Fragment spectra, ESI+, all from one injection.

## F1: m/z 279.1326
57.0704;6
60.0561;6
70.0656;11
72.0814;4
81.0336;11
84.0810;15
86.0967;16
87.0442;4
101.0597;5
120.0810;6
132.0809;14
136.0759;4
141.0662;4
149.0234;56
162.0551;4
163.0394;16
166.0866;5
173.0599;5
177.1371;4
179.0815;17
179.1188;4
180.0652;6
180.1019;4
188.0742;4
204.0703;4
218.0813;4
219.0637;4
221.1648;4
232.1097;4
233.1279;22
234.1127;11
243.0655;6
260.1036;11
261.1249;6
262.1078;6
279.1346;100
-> Level 4: C14H18N2O4 | [M+H]+. Observed at 1.6 min.
Assigned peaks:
- m/z 57.0704 C4H9+
- m/z 70.0656 C4H8N+
- m/z 72.0814 C4H10N+
- m/z 81.0336 C5H5O+ (C9H14N2O3 lost)
- m/z 84.0810 C5H10N+ (C9H9NO4 lost)
- m/z 86.0967 C5H12N+ (C9H7NO4 lost)
- m/z 87.0442 C4H7O2+ (C10H12N2O2 lost)
- m/z 101.0597 C5H9O2+ (C9H10N2O2 lost)
- m/z 120.0810 C8H10N+ (C6H9NO4 lost)
- m/z 132.0809 C9H10N+ (C5H9NO4 lost)
- m/z 136.0759 C8H10NO+ (C6H9NO3 lost)
- m/z 141.0662 C6H9N2O2+ (C8H10O2 lost)
- m/z 149.0234 C8H5O3+ (C6H14N2O lost)
- m/z 162.0551 C9H8NO2+ (C5H11NO2 lost)
- m/z 163.0394 C9H7O3+ (C5H12N2O lost)
- m/z 166.0866 C9H12NO2+ (C5H7NO2 lost)
- m/z 173.0599 C11H9O2+ (C3H10N2O2 lost)
- m/z 179.0815 C9H11N2O2+ (C5H8O2 lost)
- m/z 179.1188 C10H15N2O+ (C4H4O3 lost)
- m/z 180.0652 C9H10NO3+ (C5H9NO lost)
- m/z 180.1019 C10H14NO2+ (C4H5NO2 lost)
- m/z 218.0813 C12H12NO3+ (C2H7NO lost)
- m/z 233.1279 C13H17N2O2+ (CH2O2 lost)
- m/z 234.1127 C13H16NO3+ (CH3NO lost)
- m/z 261.1249 C14H17N2O3+ (H2O lost)
- m/z 262.1078 C14H16NO4+ (NH3 lost)
- m/z 279.1346 precursor

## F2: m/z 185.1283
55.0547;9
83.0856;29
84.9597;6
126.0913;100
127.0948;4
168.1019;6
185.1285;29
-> The ion is C9H17N2O2+. Observed at 1.6 min.
Assigned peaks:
- m/z 55.0547 C4H7+ (C5H10N2O2 lost)
- m/z 83.0856 C6H11+ (C3H6N2O2 lost)
- m/z 126.0913 C7H12NO+ (C2H5NO lost)
- m/z 168.1019 C9H14NO2+ (NH3 lost)
- m/z 185.1285 precursor

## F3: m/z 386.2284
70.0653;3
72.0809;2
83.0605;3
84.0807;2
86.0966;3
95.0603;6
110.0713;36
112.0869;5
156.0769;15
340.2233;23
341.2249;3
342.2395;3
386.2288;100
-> Level 3: related to the [M+H]+ ion of a known compound, CCCCCC(C)NC(Cc1cnc[nH]1)C(=O)O, with +C5H8O4 (+132.0423 Da). (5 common, 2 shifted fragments) That gives C18H31N3O6 ([M+H]+). The scaffold is a hypothesis. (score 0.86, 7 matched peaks). Observed at 1.6 min.
Assigned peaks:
- m/z 83.0605 C4H7N2+
- m/z 95.0603 C5H7N2+
- m/z 110.0713 C5H8N3+
- m/z 112.0869 C5H10N3+
- m/z 156.0769 C6H10N3O2+
- m/z 340.2233 C17H30N3O4+ (CH2O2 lost)
- m/z 342.2395 C17H32N3O4+ (CO2 lost)
- m/z 386.2288 precursor

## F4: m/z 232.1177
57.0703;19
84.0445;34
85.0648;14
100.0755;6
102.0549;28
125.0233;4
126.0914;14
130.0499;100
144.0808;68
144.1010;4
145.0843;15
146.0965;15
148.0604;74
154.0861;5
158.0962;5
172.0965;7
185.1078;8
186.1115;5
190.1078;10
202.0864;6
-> Ion C10H18NO5+, likely [M+H]+ of C10H17NO5; structure open. Class: Carboxylic acids and derivatives. Observed at 1.7 min.
Possible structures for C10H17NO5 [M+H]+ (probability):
- CC(C)CC(=O)NC(CCC(=O)O)C(=O)O 0.19
- Glu-C5:0, CCCCC(=O)NC(CCC(=O)O)C(=O)O (in silico) 0.06
- something else 0.75
Assigned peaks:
- m/z 57.0703 C4H9+ (C6H9NO5 lost)
- m/z 84.0445 C4H6NO+ (C6H12O4 lost)
- m/z 85.0648 C5H9O+ (C5H9NO4 lost)
- m/z 100.0755 C5H10NO+ (C5H8O4 lost)
- m/z 102.0549 C4H8NO2+ (C6H10O3 lost)
- m/z 125.0233 C6H5O3+ (C4H13NO2 lost)
- m/z 126.0914 C7H12NO+ (C3H6O4 lost)
- m/z 130.0499 C5H8NO3+ (C5H10O2 lost)
- m/z 144.1010 C7H14NO2+ (C3H4O3 lost)
- m/z 148.0604 C5H10NO4+ (C5H8O lost)
- m/z 154.0861 C8H12NO2+ (C2H6O3 lost)
- m/z 172.0965 C8H14NO3+ (C2H4O2 lost)
- m/z 186.1115 C9H16NO3+ (CH2O2 lost)
- m/z 190.1078 C8H16NO4+ (C2H2O lost)

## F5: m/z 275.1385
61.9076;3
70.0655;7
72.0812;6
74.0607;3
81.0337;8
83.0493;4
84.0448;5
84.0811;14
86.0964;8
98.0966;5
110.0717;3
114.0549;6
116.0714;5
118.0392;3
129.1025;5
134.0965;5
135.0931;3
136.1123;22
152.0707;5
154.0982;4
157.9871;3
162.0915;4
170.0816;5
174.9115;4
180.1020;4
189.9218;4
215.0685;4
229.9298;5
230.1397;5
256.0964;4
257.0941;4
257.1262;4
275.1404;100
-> Tentative composition C15H19N2O3+. Observed at 1.8 min.
Assigned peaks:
- m/z 70.0655 C4H8N+
- m/z 72.0812 C4H10N+
- m/z 74.0607 C3H8NO+
- m/z 81.0337 C5H5O+ (C10H14N2O2 lost)
- m/z 83.0493 C5H7O+ (C10H12N2O2 lost)
- m/z 84.0448 C4H6NO+ (C11H13NO2 lost)
- m/z 84.0811 C5H10N+ (C10H9NO3 lost)
- m/z 86.0964 C5H12N+ (C10H7NO3 lost)
- m/z 98.0966 C6H12N+ (C9H7NO3 lost)
- m/z 114.0549 C5H8NO2+ (C10H11NO lost)
- m/z 116.0714 C5H10NO2+ (C10H9NO lost)
- m/z 129.1025 C6H13N2O+ (C9H6O2 lost)
- m/z 134.0965 C9H12N+ (C6H7NO3 lost)
- m/z 136.1123 C9H14N+ (C6H5NO3 lost)
- m/z 152.0707 C8H10NO2+ (C7H9NO lost)
- m/z 162.0915 C10H12NO+ (C5H7NO2 lost)
- m/z 170.0816 C8H12NO3+ (C7H7N lost)
- m/z 180.1020 C10H14NO2+ (C5H5NO lost)
- m/z 275.1404 precursor

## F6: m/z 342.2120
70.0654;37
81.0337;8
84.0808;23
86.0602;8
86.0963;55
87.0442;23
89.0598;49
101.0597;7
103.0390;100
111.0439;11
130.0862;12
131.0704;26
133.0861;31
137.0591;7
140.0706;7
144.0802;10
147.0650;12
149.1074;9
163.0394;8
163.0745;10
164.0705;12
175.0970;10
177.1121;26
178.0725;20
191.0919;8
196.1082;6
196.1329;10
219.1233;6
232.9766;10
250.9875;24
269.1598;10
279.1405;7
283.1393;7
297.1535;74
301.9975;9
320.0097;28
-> The ion is C14H32NO8+. Observed at 1.6 min.
Assigned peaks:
- m/z 81.0337 C5H5O+
- m/z 87.0442 C4H7O2+
- m/z 89.0598 C4H9O2+
- m/z 101.0597 C5H9O2+
- m/z 103.0390 C4H7O3+
- m/z 111.0439 C6H7O2+
- m/z 131.0704 C6H11O3+
- m/z 133.0861 C6H13O3+
- m/z 137.0591 C8H9O2+
- m/z 147.0650 C6H11O4+ (C8H21NO4 lost)
- m/z 163.0394 C9H7O3+ (C5H25NO5 lost)
- m/z 163.0745 C10H11O2+ (C4H21NO6 lost)
- m/z 164.0705 C9H10NO2+ (C5H22O6 lost)
- m/z 175.0970 C8H15O4+ (C6H17NO4 lost)
- m/z 177.1121 C8H17O4+ (C6H15NO4 lost)
- m/z 196.1329 C11H18NO2+ (C3H14O6 lost)
- m/z 269.1598 C11H25O7+ (C3H7NO lost)
- m/z 283.1393 C11H23O8+ (C3H9N lost)
- m/z 297.1535 C12H25O8+ (C2H7N lost)

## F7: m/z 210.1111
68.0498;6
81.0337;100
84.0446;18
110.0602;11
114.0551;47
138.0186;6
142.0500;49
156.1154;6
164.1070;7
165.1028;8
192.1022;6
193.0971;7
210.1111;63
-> The ion is C11H16NO3+. Observed at 1.8 min.
Assigned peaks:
- m/z 68.0498 C4H6N+ (C7H10O3 lost)
- m/z 81.0337 C5H5O+ (C6H11NO2 lost)
- m/z 84.0446 C4H6NO+ (C7H10O2 lost)
- m/z 110.0602 C6H8NO+ (C5H8O2 lost)
- m/z 114.0551 C5H8NO2+ (C6H8O lost)
- m/z 138.0186 C6H4NO3+ (C5H12 lost)
- m/z 142.0500 C6H8NO3+ (C5H8 lost)
- m/z 164.1070 C10H14NO+ (CH2O2 lost)
- m/z 192.1022 C11H14NO2+ (H2O lost)
- m/z 210.1111 precursor

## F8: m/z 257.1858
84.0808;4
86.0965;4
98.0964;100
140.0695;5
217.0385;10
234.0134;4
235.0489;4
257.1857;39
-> Ion C13H25N2O3+, likely [M+H]+ of C13H24N2O3; structure open. Class: Carboxylic acids and derivatives. Observed at 1.7 min.
Assigned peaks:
- m/z 84.0808 C5H10N+ (C8H15NO3 lost)
- m/z 86.0965 C5H12N+ (C8H13NO3 lost)
- m/z 98.0964 C6H12N+ (C7H13NO3 lost)
- m/z 257.1857 precursor

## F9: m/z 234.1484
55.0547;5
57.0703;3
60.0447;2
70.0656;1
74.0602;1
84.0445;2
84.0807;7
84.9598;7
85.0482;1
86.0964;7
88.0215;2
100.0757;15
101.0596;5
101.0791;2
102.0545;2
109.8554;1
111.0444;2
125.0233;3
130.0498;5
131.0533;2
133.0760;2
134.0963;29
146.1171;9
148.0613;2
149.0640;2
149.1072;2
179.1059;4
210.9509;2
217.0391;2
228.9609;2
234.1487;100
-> The ion is C14H20NO2+. Observed at 1.7 min.
Assigned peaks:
- m/z 55.0547 C4H7+ (C10H13NO2 lost)
- m/z 57.0703 C4H9+ (C10H11NO2 lost)
- m/z 60.0447 C2H6NO+ (C12H14O lost)
- m/z 70.0656 C4H8N+ (C10H12O2 lost)
- m/z 74.0602 C3H8NO+ (C11H12O lost)
- m/z 84.0445 C4H6NO+ (C10H14O lost)
- m/z 84.0807 C5H10N+ (C9H10O2 lost)
- m/z 86.0964 C5H12N+ (C9H8O2 lost)
- m/z 100.0757 C5H10NO+ (C9H10O lost)
- m/z 101.0596 C5H9O2+ (C9H11N lost)
- m/z 102.0545 C4H8NO2+ (C10H12 lost)
- m/z 111.0444 C6H7O2+ (C8H13N lost)
- m/z 134.0963 C9H12N+ (C5H8O2 lost)
- m/z 146.1171 C7H16NO2+ (C7H4 lost)
- m/z 179.1059 C11H15O2+ (C3H5N lost)
- m/z 234.1487 precursor

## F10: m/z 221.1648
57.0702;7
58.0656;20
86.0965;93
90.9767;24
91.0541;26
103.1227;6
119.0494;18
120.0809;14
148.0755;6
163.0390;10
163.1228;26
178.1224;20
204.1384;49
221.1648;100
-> Ion C13H21N2O+, likely [M+H]+ of C13H20N2O; structure open. Class: Benzene and substituted derivatives. Observed at 1.7 min.
Possible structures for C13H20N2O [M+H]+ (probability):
- N-(5-aminopentyl)-2-phenylacetamide, NCCCCCNC(=O)Cc1ccccc1 (in silico) 0.20
- something else 0.80
Assigned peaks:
- m/z 57.0702 C4H9+ (C9H12N2O lost)
- m/z 58.0656 C3H8N+ (C10H13NO lost)
- m/z 86.0965 C5H12N+ (C8H9NO lost)
- m/z 91.0541 C7H7+ (C6H14N2O lost)
- m/z 103.1227 C5H15N2+ (C8H6O lost)
- m/z 119.0494 C8H7O+ (C5H14N2 lost)
- m/z 120.0809 C8H10N+ (C5H11NO lost)
- m/z 148.0755 C9H10NO+ (C4H11N lost)
- m/z 163.1228 C10H15N2+ (C3H6O lost)
- m/z 178.1224 C11H16NO+ (C2H5N lost)
- m/z 204.1384 C13H18NO+ (NH3 lost)
- m/z 221.1648 precursor

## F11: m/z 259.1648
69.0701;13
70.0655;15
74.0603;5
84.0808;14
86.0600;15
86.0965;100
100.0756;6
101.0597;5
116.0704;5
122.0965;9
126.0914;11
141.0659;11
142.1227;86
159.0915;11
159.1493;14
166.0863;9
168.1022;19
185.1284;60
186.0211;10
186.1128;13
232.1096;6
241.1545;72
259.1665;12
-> Ion C12H23N2O4+, likely [M+H]+ of C12H22N2O4; structure open. Class: Carboxylic acids and derivatives. Observed at 1.5 min.
Possible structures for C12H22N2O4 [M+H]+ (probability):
- CCC(=O)NCCCCCNC(=O)CCC(=O)O (in silico) 0.22
- something else 0.78
Assigned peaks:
- m/z 69.0701 C5H9+ (C7H14N2O4 lost)
- m/z 70.0655 C4H8N+ (C8H15NO4 lost)
- m/z 74.0603 C3H8NO+ (C9H15NO3 lost)
- m/z 84.0808 C5H10N+ (C7H13NO4 lost)
- m/z 86.0600 C4H8NO+ (C8H15NO3 lost)
- m/z 86.0965 C5H12N+ (C7H11NO4 lost)
- m/z 100.0756 C5H10NO+ (C7H13NO3 lost)
- m/z 101.0597 C5H9O2+ (C7H14N2O2 lost)
- m/z 116.0704 C5H10NO2+ (C7H13NO2 lost)
- m/z 122.0965 C8H12N+ (C4H11NO4 lost)
- m/z 126.0914 C7H12NO+ (C5H11NO3 lost)
- m/z 141.0659 C6H9N2O2+ (C6H14O2 lost)
- m/z 142.1227 C8H16NO+ (C4H7NO3 lost)
- m/z 159.0915 C10H11N2+ (C2H12O4 lost)
- m/z 159.1493 C8H19N2O+ (C4H4O3 lost)
- m/z 166.0863 C9H12NO2+ (C3H11NO2 lost)
- m/z 168.1022 C9H14NO2+ (C3H9NO2 lost)
- m/z 185.1284 C9H17N2O2+ (C3H6O2 lost)
- m/z 186.1128 C9H16NO3+ (C3H7NO lost)
- m/z 241.1545 C12H21N2O3+ (H2O lost)
- m/z 259.1665 precursor

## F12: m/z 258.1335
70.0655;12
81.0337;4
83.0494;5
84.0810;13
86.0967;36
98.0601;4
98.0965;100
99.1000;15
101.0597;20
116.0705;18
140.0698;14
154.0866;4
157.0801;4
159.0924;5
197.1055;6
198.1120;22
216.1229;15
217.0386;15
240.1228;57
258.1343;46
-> The ion is C12H20NO5+. Observed at 1.8 min.
Assigned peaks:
- m/z 70.0655 C4H8N+ (C8H12O5 lost)
- m/z 81.0337 C5H5O+ (C7H15NO4 lost)
- m/z 83.0494 C5H7O+ (C7H13NO4 lost)
- m/z 84.0810 C5H10N+ (C7H10O5 lost)
- m/z 86.0967 C5H12N+ (C7H8O5 lost)
- m/z 98.0601 C5H8NO+ (C7H12O4 lost)
- m/z 98.0965 C6H12N+ (C6H8O5 lost)
- m/z 101.0597 C5H9O2+ (C7H11NO3 lost)
- m/z 116.0705 C5H10NO2+ (C7H10O3 lost)
- m/z 140.0698 C7H10NO2+ (C5H10O3 lost)
- m/z 154.0866 C8H12NO2+ (C4H8O3 lost)
- m/z 198.1120 C10H16NO3+ (C2H4O2 lost)
- m/z 216.1229 C10H18NO4+ (C2H2O lost)
- m/z 240.1228 C12H18NO4+ (H2O lost)
- m/z 258.1343 precursor

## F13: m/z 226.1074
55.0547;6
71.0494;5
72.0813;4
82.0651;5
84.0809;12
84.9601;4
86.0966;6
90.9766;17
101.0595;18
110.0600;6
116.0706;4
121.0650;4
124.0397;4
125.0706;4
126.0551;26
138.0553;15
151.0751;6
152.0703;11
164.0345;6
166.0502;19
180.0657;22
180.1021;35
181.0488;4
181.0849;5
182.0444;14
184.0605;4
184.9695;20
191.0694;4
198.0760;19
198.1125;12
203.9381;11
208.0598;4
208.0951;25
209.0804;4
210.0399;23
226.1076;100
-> Ion C11H16NO4+, likely [M+H]+ of C11H15NO4; structure open. Observed at 1.7 min.
Assigned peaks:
- m/z 55.0547 C4H7+ (C7H9NO4 lost)
- m/z 71.0494 C4H7O+ (C7H9NO3 lost)
- m/z 72.0813 C4H10N+ (C7H6O4 lost)
- m/z 82.0651 C5H8N+ (C6H8O4 lost)
- m/z 84.0809 C5H10N+ (C6H6O4 lost)
- m/z 86.0966 C5H12N+ (C6H4O4 lost)
- m/z 101.0595 C5H9O2+ (C6H7NO2 lost)
- m/z 110.0600 C6H8NO+ (C5H8O3 lost)
- m/z 116.0706 C5H10NO2+ (C6H6O2 lost)
- m/z 121.0650 C8H9O+ (C3H7NO3 lost)
- m/z 124.0397 C6H6NO2+ (C5H10O2 lost)
- m/z 126.0551 C6H8NO2+ (C5H8O2 lost)
- m/z 138.0553 C7H8NO2+ (C4H8O2 lost)
- m/z 151.0751 C9H11O2+ (C2H5NO2 lost)
- m/z 152.0703 C8H10NO2+ (C3H6O2 lost)
- m/z 164.0345 C8H6NO3+ (C3H10O lost)
- m/z 166.0502 C8H8NO3+ (C3H8O lost)
- m/z 180.0657 C9H10NO3+ (C2H6O lost)
- m/z 180.1021 C10H14NO2+ (CH2O2 lost)
- m/z 181.0488 C9H9O4+ (C2H7N lost)
- m/z 181.0849 C10H13O3+ (CH3NO lost)
- m/z 182.0444 C8H8NO4+ (C3H8 lost)
- m/z 184.0605 C8H10NO4+ (C3H6 lost)
- m/z 191.0694 C11H11O3+ (H2O + NH3 lost)
- m/z 198.0760 C9H12NO4+ (C2H4 lost)
- m/z 198.1125 C10H16NO3+ (CO lost)
- m/z 209.0804 C11H13O4+ (NH3 lost)
- m/z 226.1076 precursor

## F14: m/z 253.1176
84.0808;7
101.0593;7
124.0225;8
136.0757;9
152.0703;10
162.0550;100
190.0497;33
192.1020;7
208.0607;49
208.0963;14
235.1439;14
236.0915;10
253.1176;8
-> The ion is C12H17N2O4+. Observed at 1.5 min.
Assigned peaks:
- m/z 84.0808 C5H10N+ (C7H7NO4 lost)
- m/z 101.0593 C5H9O2+ (C7H8N2O2 lost)
- m/z 136.0757 C8H10NO+ (C4H7NO3 lost)
- m/z 152.0703 C8H10NO2+ (C4H7NO2 lost)
- m/z 162.0550 C9H8NO2+ (C3H9NO2 lost)
- m/z 190.0497 C10H8NO3+ (C2H9NO lost)
- m/z 192.1020 C11H14NO2+ (CH3NO2 lost)
- m/z 208.0607 C10H10NO4+ (C2H7N lost)
- m/z 208.0963 C11H14NO3+ (CH3NO lost)
- m/z 236.0915 C12H14NO4+ (NH3 lost)
- m/z 253.1176 precursor

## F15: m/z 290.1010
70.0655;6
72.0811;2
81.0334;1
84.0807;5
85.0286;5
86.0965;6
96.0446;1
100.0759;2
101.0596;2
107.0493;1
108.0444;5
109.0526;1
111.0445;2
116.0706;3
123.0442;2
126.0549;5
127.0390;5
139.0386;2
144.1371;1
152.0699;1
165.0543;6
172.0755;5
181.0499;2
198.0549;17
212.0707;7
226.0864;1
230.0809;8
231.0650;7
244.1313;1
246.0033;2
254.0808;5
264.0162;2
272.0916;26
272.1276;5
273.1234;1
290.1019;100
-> Tentative composition C15H16NO5+. Observed at 1.5 min.
Assigned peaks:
- m/z 70.0655 C4H8N+
- m/z 72.0811 C4H10N+
- m/z 81.0334 C5H5O+
- m/z 84.0807 C5H10N+
- m/z 85.0286 C4H5O2+
- m/z 96.0446 C5H6NO+ (C10H10O4 lost)
- m/z 100.0759 C5H10NO+ (C10H6O4 lost)
- m/z 101.0596 C5H9O2+ (C10H7NO3 lost)
- m/z 107.0493 C7H7O+ (C8H9NO4 lost)
- m/z 108.0444 C6H6NO+ (C9H10O4 lost)
- m/z 111.0445 C6H7O2+ (C9H9NO3 lost)
- m/z 116.0706 C5H10NO2+ (C10H6O3 lost)
- m/z 123.0442 C7H7O2+ (C8H9NO3 lost)
- m/z 126.0549 C6H8NO2+ (C9H8O3 lost)
- m/z 127.0390 C6H7O3+ (C9H9NO2 lost)
- m/z 139.0386 C7H7O3+ (C8H9NO2 lost)
- m/z 152.0699 C8H10NO2+ (C7H6O3 lost)
- m/z 165.0543 C9H9O3+ (C6H7NO2 lost)
- m/z 172.0755 C11H10NO+ (C4H6O4 lost)
- m/z 181.0499 C9H9O4+ (C6H7NO lost)
- m/z 198.0549 C12H8NO2+ (C3H8O3 lost)
- m/z 212.0707 C13H10NO2+ (C2H6O3 lost)
- m/z 226.0864 C14H12NO2+ (CH2O2 + H2O lost)
- m/z 230.0809 C13H12NO3+ (C2H4O2 lost)
- m/z 231.0650 C13H11O4+ (C2H5NO lost)
- m/z 254.0808 C15H12NO3+ (2 H2O lost)
- m/z 272.0916 C15H14NO4+ (H2O lost)
- m/z 290.1019 precursor

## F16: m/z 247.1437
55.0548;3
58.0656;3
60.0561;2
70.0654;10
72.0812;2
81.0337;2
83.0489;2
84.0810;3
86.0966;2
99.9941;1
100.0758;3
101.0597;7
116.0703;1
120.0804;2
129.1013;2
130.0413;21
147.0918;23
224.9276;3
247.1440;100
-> Tentative composition C14H19N2O2+. Observed at 1.8 min.
Assigned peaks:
- m/z 55.0548 C4H7+ (C10H12N2O2 lost)
- m/z 58.0656 C3H8N+ (C11H11NO2 lost)
- m/z 70.0654 C4H8N+ (C10H11NO2 lost)
- m/z 72.0812 C4H10N+ (C10H9NO2 lost)
- m/z 81.0337 C5H5O+ (C9H14N2O lost)
- m/z 83.0489 C5H7O+ (C9H12N2O lost)
- m/z 84.0810 C5H10N+ (C9H9NO2 lost)
- m/z 86.0966 C5H12N+ (C9H7NO2 lost)
- m/z 100.0758 C5H10NO+ (C9H9NO lost)
- m/z 101.0597 C5H9O2+ (C9H10N2 lost)
- m/z 116.0703 C5H10NO2+ (C9H9N lost)
- m/z 120.0804 C8H10N+ (C6H9NO2 lost)
- m/z 129.1013 C6H13N2O+ (C8H6O lost)
- m/z 130.0413 C9H6O+•
- m/z 147.0918 C9H11N2+ (C5H8O2 lost)
- m/z 247.1440 precursor

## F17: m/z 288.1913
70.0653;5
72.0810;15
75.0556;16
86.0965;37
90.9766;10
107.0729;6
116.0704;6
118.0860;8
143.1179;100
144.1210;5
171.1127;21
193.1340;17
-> Ion C13H26N3O4+, likely [M+H]+ of C13H25N3O4; structure open. Observed at 1.7 min.
Possible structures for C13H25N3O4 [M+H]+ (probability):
- Gly-Ile-Val, CCC(C)C(NC(=O)CN)C(=O)NC(C(=O)O)C(C)C 0.23
- Gly-Leu-Val, CC(C)CC(NC(=O)CN)C(=O)NC(C(=O)O)C(C)C 0.07
- something else 0.70
Assigned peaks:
- m/z 70.0653 C4H8N+
- m/z 72.0810 C4H10N+
- m/z 75.0556 C2H7N2O+
- m/z 86.0965 C5H12N+
- m/z 116.0704 C5H10NO2+ (C8H16N2O2 lost)
- m/z 118.0860 C5H12NO2+ (C8H14N2O2 lost)
- m/z 143.1179 C7H15N2O+ (C6H11NO3 lost)
- m/z 171.1127 C8H15N2O2+ (C5H11NO2 lost)
- m/z 193.1340 C11H17N2O+ (C2H9NO3 lost)

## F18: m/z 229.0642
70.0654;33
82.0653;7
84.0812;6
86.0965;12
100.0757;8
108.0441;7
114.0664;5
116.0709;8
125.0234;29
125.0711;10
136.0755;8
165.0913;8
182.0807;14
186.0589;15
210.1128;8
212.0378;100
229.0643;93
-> The ion is C9H13N2O3S+. Class: Carboxylic acids and derivatives. Observed at 1.8 min.
Assigned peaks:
- m/z 70.0654 C4H8N+ (C5H5NO3S lost)
- m/z 82.0653 C5H8N+ (C4H5NO3S lost)
- m/z 84.0812 C5H10N+ (C4H3NO3S lost)
- m/z 100.0757 C5H10NO+ (C4H3NO2S lost)
- m/z 108.0441 C6H6NO+ (C3H7NO2S lost)
- m/z 116.0709 C5H10NO2+ (C4H3NOS lost)
- m/z 125.0234 C6H5O3+ (C3H8N2S lost)
- m/z 125.0711 C6H9N2O+ (C3H4O2S lost)
- m/z 136.0755 C8H10NO+ (CH3NO2S lost)
- m/z 182.0807 C9H12NO3+ (HNS lost)
- m/z 186.0589 C8H12NO2S+ (HNCO lost)
- m/z 212.0378 C9H10NO3S+ (NH3 lost)
- m/z 229.0643 precursor

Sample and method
Sample origin: Homo sapiens
MS platform: Q Exactive
Method: C18 RP UHPLC positive, Q Exactive
Treatment: stored dry (no buffer)
Material: stool
Title: Neurogerm Core buffer-stored samples.
Repository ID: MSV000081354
